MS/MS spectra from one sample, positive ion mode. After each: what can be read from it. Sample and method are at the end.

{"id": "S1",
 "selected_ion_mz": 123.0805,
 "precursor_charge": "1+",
 "peaks": [[62.9298, 7], [77.0384, 7, "C6H5+ (C2H6O lost)"], [79.0542, 16, "C6H7+ (C2H4O lost)"], [93.0698, 14, "C7H9+ (CH2O lost)"], [95.0847, 12, "C7H11+ (CO lost)"], [98.9488, 6], [105.0421, 8], [105.0696, 5, "C8H9+ (H2O lost)"], [107.0525, 10], [123.0805, 100, "C8H11O+ precursor"]]}
ID: Ion formula C8H11O+; adduct and structure open. Estimated probability 0.96. Observed at 943 s.

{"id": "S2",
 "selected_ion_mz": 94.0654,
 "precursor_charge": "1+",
 "peaks": [[52.0295, 10], [53.0389, 20, "C4H5+ (C2H3N lost)"], [78.0344, 14, "C5H4N+ (CH4 lost)"], [92.0531, 3], [94.0649, 100, "C6H8N+ precursor"]]}
ID: Ion formula C6H8N+; adduct and structure open. Estimated probability 0.92. Observed at 876 s.

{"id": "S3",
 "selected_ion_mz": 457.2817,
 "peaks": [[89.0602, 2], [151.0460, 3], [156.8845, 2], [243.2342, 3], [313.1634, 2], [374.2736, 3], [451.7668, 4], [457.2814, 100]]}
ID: Not annotated. Observed at 866 s.

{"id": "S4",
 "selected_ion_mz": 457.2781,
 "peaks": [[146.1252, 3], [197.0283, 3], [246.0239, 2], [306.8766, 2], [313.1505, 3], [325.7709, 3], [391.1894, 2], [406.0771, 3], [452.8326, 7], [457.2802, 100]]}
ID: No annotation. Observed at 877 s.

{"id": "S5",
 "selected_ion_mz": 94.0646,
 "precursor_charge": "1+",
 "peaks": [[51.0230, 7, "C4H3+ (C2H5N lost)"], [52.0312, 14], [53.0390, 2, "C4H5+ (C2H3N lost)"], [54.0413, 3], [67.0544, 5, "C5H7+ (HCN lost)"], [78.0346, 7, "C5H4N+ (CH4 lost)"], [79.0377, 3], [94.0651, 100, "C6H8N+ precursor"]]}
ID: Ion formula C6H8N+; adduct and structure open. Class: Pyridines and derivatives. Estimated probability 1.00. Observed at 863 s.
Possible structures for C6H8N [M]+ (probability): N-Methylpyridinium, C[n+]1ccccc1 0.30; not listed 0.70

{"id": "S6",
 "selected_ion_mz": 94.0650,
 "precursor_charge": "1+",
 "peaks": [[51.0235, 10, "C4H3+ (C2H5N lost)"], [52.0298, 5], [53.0386, 16, "C4H5+ (C2H3N lost)"], [92.0502, 3], [94.0651, 100, "C6H8N+ precursor"]]}
ID: Ion formula C6H8N+; adduct and structure open. Class: Pyridines and derivatives. Estimated probability 1.00. Observed at 887 s.

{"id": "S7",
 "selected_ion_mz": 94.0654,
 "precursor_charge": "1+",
 "peaks": [[51.0213, 2], [52.0313, 22], [53.0389, 9, "C4H5+ (C2H3N lost)"], [68.0481, 5], [77.8843, 5], [78.0331, 18, "C5H4N+ (CH4 lost)"], [82.8980, 2], [94.0644, 100, "C6H8N+ precursor"]]}
ID: Ion formula C6H8N+; adduct and structure open. Estimated probability 0.92. Observed at 922 s.

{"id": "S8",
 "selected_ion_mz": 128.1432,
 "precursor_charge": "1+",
 "peaks": [[46.0655, 4, "C2H8N+ (C6H10 lost)"], [55.0548, 14, "C4H7+ (C4H11N lost)"], [58.0649, 23, "C3H8N+ (C5H10 lost)"], [59.0597, 9], [60.0437, 7], [69.0695, 4, "C5H9+ (C3H9N lost)"], [83.0865, 6, "C6H11+ (C2H7N lost)"], [84.0811, 11, "C5H10N+ (C3H8 lost)"], [100.0751, 5], [128.1436, 100, "C8H18N+ precursor"]]}
ID: C8H18N+; most likely C8H17N as [M+H]+. No structure assigned. Estimated probability 0.92. Observed at 901 s.

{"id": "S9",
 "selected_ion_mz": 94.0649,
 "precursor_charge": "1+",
 "peaks": [[53.0385, 13, "C4H5+ (C2H3N lost)"], [54.0298, 2], [78.0336, 7, "C5H4N+ (CH4 lost)"], [92.0305, 2], [92.0472, 2], [94.0656, 100, "C6H8N+ precursor"]]}
ID: Ion formula C6H8N+; adduct and structure open. Estimated probability 1.00. Observed at 899 s.

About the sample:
Organism: Dictyotales
Instrument: UHPLC-ESI-MS qTof
Preparation in this study: Algal samples extracted, analysed by UHPLC-ESI-qTOF MS/MS.
Study: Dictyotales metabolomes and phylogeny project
